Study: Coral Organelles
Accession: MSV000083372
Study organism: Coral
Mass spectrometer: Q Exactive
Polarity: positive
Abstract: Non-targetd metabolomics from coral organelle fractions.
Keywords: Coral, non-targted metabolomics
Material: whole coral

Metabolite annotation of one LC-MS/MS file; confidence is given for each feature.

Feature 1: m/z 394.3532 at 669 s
81.070(2)
83.086(1)
85.065(1)
85.101(16) [C6H13+]
87.044(2)
89.060(100)
95.086(2)
97.065(6) [C6H9O+]
97.101(3)
99.044(4)
99.081(1)
99.117(2)
101.060(3)
107.070(9) [C4H11O3+]
107.086(2)
109.065(1)
109.101(2)
111.081(2)
111.117(2)
113.060(4)
115.075(2)
121.101(2)
123.081(2)
123.117(1)
127.148(1)
133.086(47)
151.097(7) [C6H15O4+]
157.086(2)
177.112(10)
195.123(52) [C8H19O5+]
227.237(2)
271.263(3)
333.304(1)
362.277(4)
377.327(41) [C21H45O5+ loss of NH3]
Interpretation: Likely formula C21H44O5 ([M+NH4]+, ion C21H48NO5+). Class: Organooxygen compounds. Confidence 0.93.
Structure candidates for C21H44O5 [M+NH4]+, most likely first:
  2-[2-[2-(2-tridecoxyethoxy)ethoxy]ethoxy]ethanol, CCCCCCCCCCCCCOCCOCCOCCOCCO (13%)
  2-[2-[2-(2-tridecan-7-yloxyethoxy)ethoxy]ethoxy]ethanol, CCCCCCC(CCCCCC)OCCOCCOCCOCCO (6%)
  CCCCCCCCCCCC(C)OCCOCCOCCOCCO (in silico) (4%)
  something else (77%)

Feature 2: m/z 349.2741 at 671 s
81.070(3) [C6H9+]
83.086(2) [C6H11+]
93.070(2) [C7H9+]
95.086(3) [C7H11+]
97.065(1)
99.080(1)
105.070(1)
107.086(3) [C8H11+]
109.065(3) [C7H9O+]
109.101(2) [C8H13+]
111.080(1)
119.086(2) [C9H11+]
121.101(3) [C9H13+]
123.080(26) [C8H11O+]
123.116(1) [C9H15+]
133.101(2) [C10H13+]
135.080(1)
135.117(2) [C10H15+]
137.096(2) [C9H13O+]
145.101(1)
147.117(2) [C11H15+]
149.133(2) [C11H17+]
159.117(1)
161.132(1) [C12H17+]
165.127(1)
167.143(1)
179.143(32) [C12H19O+]
193.159(1)
233.190(1)
275.201(2) [C18H27O2+ loss of C4H10O]
289.253(2) [C20H33O+ loss of C2H4O2]
293.211(22) [C18H29O3+ loss of C4H8]
303.268(1)
307.227(1)
331.263(6) [C22H35O2+ loss of H2O]
349.274(100) [precursor]
Interpretation: Likely formula C22H36O3 ([M+H]+, ion C22H37O3+). Confidence 0.79.
Structure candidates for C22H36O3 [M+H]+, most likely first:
  12,15-Epoxy-13,14-dimethyleicosa-10,12,14-trienoic acid, CCCCCc1oc(C=CCCCCCCCCC(=O)O)c(C)c1C (25%)
  something else (75%)

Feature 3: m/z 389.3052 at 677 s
79.055(2)
81.070(6) [C6H9+]
83.086(2)
93.070(4) [C7H9+]
95.086(7) [C7H11+]
97.065(2)
99.081(3) [C6H11O+]
105.070(2) [C8H9+]
107.086(5) [C8H11+]
109.065(5) [C7H9O+]
109.101(3) [C8H13+]
111.081(2)
119.086(2) [C9H11+]
121.101(4) [C9H13+]
123.080(21) [C8H11O+]
131.086(2)
133.102(2)
135.080(4) [C9H11O+]
135.117(3) [C10H15+]
137.096(3) [C9H13O+]
145.102(2)
147.117(2)
149.096(2)
149.133(2) [C11H17+]
159.118(2) [C12H15+]
161.133(2)
165.128(2)
173.133(2)
177.128(8) [C12H17O+]
179.143(57) [C12H19O+]
191.143(2)
193.159(4) [C13H21O+]
205.159(4) [C14H21O+]
333.243(3) [C21H33O3+ loss of C4H8]
357.280(4) [C24H37O2+ loss of CH4O]
389.307(100) [precursor]
Interpretation: Composition C25H41O3+; not identified further. Confidence 0.94.

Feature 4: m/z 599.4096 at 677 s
81.070(21) [C6H9+]
83.086(100) [C6H11+]
93.070(28) [C7H9+]
95.086(36) [C7H11+]
97.065(34) [C6H9O+]
105.070(40) [C8H9+]
107.086(78) [C8H11+]
109.101(23) [C8H13+]
113.096(25) [C7H13O+]
119.086(57) [C9H11+]
121.101(36) [C9H13+]
123.042(21)
123.081(22) [C8H11O+]
125.096(30) [C8H13O+]
131.086(34) [C10H11+]
133.101(32) [C10H13+]
139.112(29) [C9H15O+]
143.086(37) [C11H11+]
145.101(41) [C11H13+]
157.101(65) [C12H13+]
159.117(23) [C12H15+]
169.101(28) [C13H13+]
171.117(36) [C13H15+]
173.133(28) [C13H17+]
181.122(26) [C11H17O2+]
183.117(31) [C14H15+]
185.132(19) [C14H17+]
195.117(24) [C15H15+]
197.133(26) [C15H17+]
199.148(26) [C15H19+]
207.117(22) [C16H15+]
209.133(45) [C16H17+]
221.132(24) [C17H17+]
223.148(22) [C17H19+]
247.148(20) [C19H19+]
261.164(21) [C20H21+]
Interpretation: Composition C40H55O4+; not identified further. Class: Prenol lipids. Confidence 0.91.

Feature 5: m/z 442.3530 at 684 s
81.070(3)
87.081(5) [C5H11O+]
91.054(1)
93.070(2)
95.086(2)
97.065(2)
101.096(4) [C6H13O+]
107.086(4)
109.065(2)
109.101(1)
119.086(1)
121.101(2)
123.080(2)
123.117(2)
133.101(5) [C10H13+]
135.080(5) [C9H11O+]
135.117(2)
147.117(3)
149.133(2)
151.112(5) [C10H15O+]
165.128(3)
177.127(12) [C12H17O+]
179.143(2)
181.159(2)
183.138(2)
191.143(3)
197.154(2)
201.148(2)
209.154(4)
215.164(5) [C12H23O3+]
229.180(3)
305.211(2)
307.227(2)
329.248(3)
361.274(100) [C23H37O3+ loss of C2H11NO2]
393.300(13) [C24H41O4+ loss of CH7NO]
Interpretation: Composition C25H48NO5+; not identified further. Confidence 0.96.

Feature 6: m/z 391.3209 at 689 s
81.070(4) [C6H9+]
83.086(2) [C6H11+]
93.070(2) [C7H9+]
95.086(6) [C7H11+]
97.065(2) [C6H9O+]
97.101(2) [C7H13+]
105.070(2) [C8H9+]
107.086(3) [C8H11+]
109.065(3) [C7H9O+]
109.101(3) [C8H13+]
111.081(2) [C7H11O+]
119.086(3) [C9H11+]
121.101(4) [C9H13+]
123.041(1)
123.080(28) [C8H11O+]
123.116(3) [C9H15+]
133.101(2) [C10H13+]
135.117(2) [C10H15+]
137.096(3) [C9H13O+]
147.117(2) [C11H15+]
149.023(3)
151.112(1)
161.133(2) [C12H17+]
177.163(1) [C13H21+]
179.143(15) [C12H19O+]
261.222(1)
291.231(1)
303.231(2) [C20H31O2+ loss of C5H12O]
317.284(1) [C22H37O+ loss of C3H6O2]
323.148(1)
323.257(1) [C20H35O3+ loss of C5H8]
331.300(1) [C23H39O+ loss of C2H4O2]
333.168(2)
335.258(12) [C21H35O3+ loss of C4H8]
359.295(7) [C24H39O2+ loss of CH4O]
391.321(100) [precursor]
Interpretation: Composition C25H43O3+; not identified further. Confidence 0.97.

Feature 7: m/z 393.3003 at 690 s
81.070(8) [C6H9+]
83.086(5) [C6H11+]
91.054(3) [C7H7+]
93.070(10) [C7H9+]
95.086(9) [C7H11+]
97.065(4) [C6H9O+]
105.070(4) [C8H9+]
107.086(24) [C8H11+]
109.065(5) [C7H9O+]
109.101(6) [C8H13+]
111.080(3) [C7H11O+]
119.086(5) [C9H11+]
121.101(10) [C9H13+]
123.080(15) [C8H11O+]
123.117(3) [C9H15+]
133.101(6) [C10H13+]
135.080(4) [C9H11O+]
135.117(13) [C10H15+]
137.096(6) [C9H13O+]
145.101(3) [C11H13+]
147.117(3) [C11H15+]
149.096(3) [C10H13O+]
149.132(8) [C11H17+]
159.117(4) [C12H15+]
163.111(3) [C11H15O+]
165.091(5) [C10H13O2+]
167.143(5) [C11H19O+]
177.128(5) [C12H17O+]
179.143(4) [C12H19O+]
307.226(7) [C19H31O3+ loss of C5H10O]
329.248(7) [C22H33O2+ loss of C2H8O2]
333.278(4)
335.182(3)
361.274(24) [C23H37O3+ loss of CH4O]
365.305(6) [C23H41O3+ loss of CO]
393.300(100) [precursor]
Interpretation: Composition C24H41O4+; not identified further. Confidence 0.99.

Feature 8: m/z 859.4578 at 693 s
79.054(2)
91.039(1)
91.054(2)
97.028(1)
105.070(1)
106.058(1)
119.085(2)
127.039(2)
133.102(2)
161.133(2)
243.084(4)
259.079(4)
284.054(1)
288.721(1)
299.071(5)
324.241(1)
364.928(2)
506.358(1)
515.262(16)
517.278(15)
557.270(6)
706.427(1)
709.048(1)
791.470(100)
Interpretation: No annotation.

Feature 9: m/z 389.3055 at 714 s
79.054(2)
81.070(6) [C6H9+]
85.065(2)
91.054(2)
93.070(4) [C7H9+]
95.086(6) [C7H11+]
97.065(3) [C6H9O+]
99.081(3) [C6H11O+]
105.070(2) [C8H9+]
107.086(5) [C8H11+]
109.065(5) [C7H9O+]
109.101(4) [C8H13+]
119.086(4) [C9H11+]
121.101(3) [C9H13+]
123.081(21) [C8H11O+]
131.086(2)
133.101(3) [C10H13+]
135.081(4) [C9H11O+]
135.117(2)
137.096(2) [C9H13O+]
145.102(2)
147.117(3) [C11H15+]
149.096(2)
149.133(2)
159.117(2) [C12H15+]
161.133(2)
173.133(2) [C13H17+]
175.148(2)
177.128(8) [C12H17O+]
179.143(55) [C12H19O+]
191.143(2)
193.159(3) [C13H21O+]
205.159(4) [C14H21O+]
333.243(3) [C21H33O3+ loss of C4H8]
357.279(3) [C24H37O2+ loss of CH4O]
389.306(100) [precursor]
Interpretation: Composition C25H41O3+; not identified further. Confidence 0.94.

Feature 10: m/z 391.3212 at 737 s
79.054(1) [C6H7+]
81.070(4) [C6H9+]
83.086(2) [C6H11+]
93.070(2) [C7H9+]
95.086(7) [C7H11+]
97.065(2) [C6H9O+]
97.101(2) [C7H13+]
99.081(1) [C6H11O+]
105.070(1) [C8H9+]
107.086(4) [C8H11+]
109.065(3) [C7H9O+]
109.101(4) [C8H13+]
111.080(2) [C7H11O+]
119.086(2) [C9H11+]
121.101(3) [C9H13+]
123.042(2)
123.081(29) [C8H11O+]
123.117(2) [C9H15+]
133.101(2) [C10H13+]
135.117(2) [C10H15+]
137.096(3) [C9H13O+]
145.101(1) [C11H13+]
147.117(2) [C11H15+]
149.024(3)
159.118(1) [C12H15+]
161.133(1) [C12H17+]
179.143(14) [C12H19O+]
303.231(2) [C20H31O2+ loss of C5H12O]
323.147(3)
331.300(2) [C23H39O+ loss of C2H4O2]
333.167(3)
333.204(1)
335.258(13) [C21H35O3+ loss of C4H8]
359.295(6) [C24H39O2+ loss of CH4O]
373.311(1)
391.321(100) [precursor]
Interpretation: Composition C25H43O3+; not identified further. Confidence 0.97.

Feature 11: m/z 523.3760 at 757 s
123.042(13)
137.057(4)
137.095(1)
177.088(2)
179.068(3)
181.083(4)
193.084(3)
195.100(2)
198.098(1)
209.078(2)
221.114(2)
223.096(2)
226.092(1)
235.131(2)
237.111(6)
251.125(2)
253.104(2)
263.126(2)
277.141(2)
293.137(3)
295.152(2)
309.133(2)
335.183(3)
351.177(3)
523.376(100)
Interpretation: Unknown.

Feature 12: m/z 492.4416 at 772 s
79.054(7) [C6H7+]
81.070(92) [C6H9+]
83.086(21) [C6H11+]
93.070(42) [C7H9+]
95.086(100) [C7H11+]
97.101(16) [C7H13+]
107.086(34) [C8H11+]
109.101(73) [C8H13+]
111.117(13) [C8H15+]
119.086(12) [C9H11+]
121.101(58) [C9H13+]
123.117(41) [C9H15+]
133.101(11) [C10H13+]
135.117(29) [C10H15+]
137.096(8) [C9H13O+]
137.132(46) [C10H17+]
141.091(7) [C8H13O2+]
147.117(10) [C11H15+]
149.096(12) [C10H13O+]
149.133(26) [C11H17+]
151.112(8) [C10H15O+]
151.148(12) [C11H19+]
155.143(11) [C10H19O+]
161.133(14) [C12H17+]
163.148(32) [C12H19+]
167.107(8) [C10H15O2+]
175.148(12) [C13H19+]
177.164(28) [C13H21+]
179.143(8) [C12H19O+]
189.164(9) [C14H21+]
191.179(8) [C14H23+]
193.159(8) [C13H21O+]
219.211(8) [C16H27+]
331.264(15)
457.404(24) [C31H53O2+ loss of H2O + NH3]
475.415(8) [C31H55O3+ loss of NH3]
Interpretation: Composition C31H58NO3+; not identified further. Confidence 1.00.

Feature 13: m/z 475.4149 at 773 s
79.054(7) [C6H7+]
81.070(100) [C6H9+]
83.086(21) [C6H11+]
85.065(8) [C5H9O+]
93.070(33) [C7H9+]
95.086(97) [C7H11+]
97.101(18) [C7H13+]
107.086(35) [C8H11+]
109.101(71) [C8H13+]
111.117(13) [C8H15+]
119.086(13) [C9H11+]
121.101(51) [C9H13+]
123.042(7)
123.117(40) [C9H15+]
133.101(12) [C10H13+]
135.117(31) [C10H15+]
137.096(12) [C9H13O+]
137.133(49) [C10H17+]
147.117(13) [C11H15+]
149.096(8) [C10H13O+]
149.133(25) [C11H17+]
151.112(11) [C10H15O+]
151.148(10) [C11H19+]
155.143(10) [C10H19O+]
161.133(16) [C12H17+]
163.148(30) [C12H19+]
175.148(14) [C13H19+]
177.164(20) [C13H21+]
179.143(11) [C12H19O+]
189.164(9) [C14H21+]
191.179(7) [C14H23+]
193.159(9) [C13H21O+]
203.180(7) [C15H23+]
207.175(7) [C14H23O+]
331.264(16) [C22H35O2+]
457.404(15) [C31H53O2+ loss of H2O]
Interpretation: Composition C31H55O3+; not identified further. Confidence 0.98.

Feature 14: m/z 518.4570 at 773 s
81.070(84) [C6H9+]
83.086(21) [C6H11+]
93.070(48) [C7H9+]
95.086(100) [C7H11+]
97.065(16) [C6H9O+]
97.101(17) [C7H13+]
107.086(35) [C8H11+]
109.101(72) [C8H13+]
111.117(17) [C8H15+]
113.060(11) [C6H9O2+]
115.075(10) [C6H11O2+]
119.086(16) [C9H11+]
121.101(62) [C9H13+]
123.041(12)
123.081(12) [C8H11O+]
123.117(54) [C9H15+]
135.117(27) [C10H15+]
137.132(41) [C10H17+]
141.091(10) [C8H13O2+]
147.117(12) [C11H15+]
149.096(15) [C10H13O+]
149.132(30) [C11H17+]
151.148(18) [C11H19+]
161.133(13) [C12H17+]
163.148(37) [C12H19+]
167.106(13) [C10H15O2+]
175.148(12) [C13H19+]
177.164(36) [C13H21+]
179.143(10) [C12H19O+]
189.164(12) [C14H21+]
207.174(10) [C14H23O+]
331.263(18) [C22H35O2+]
457.405(45) [C31H53O2+ loss of C2H7NO]
460.424(11)
475.415(10) [C31H55O3+ loss of C2H5N]
518.465(49)
Interpretation: C33H60NO3+ fits the precursor and fragments; [M+H]+ of C33H59NO3. Structure not assigned.
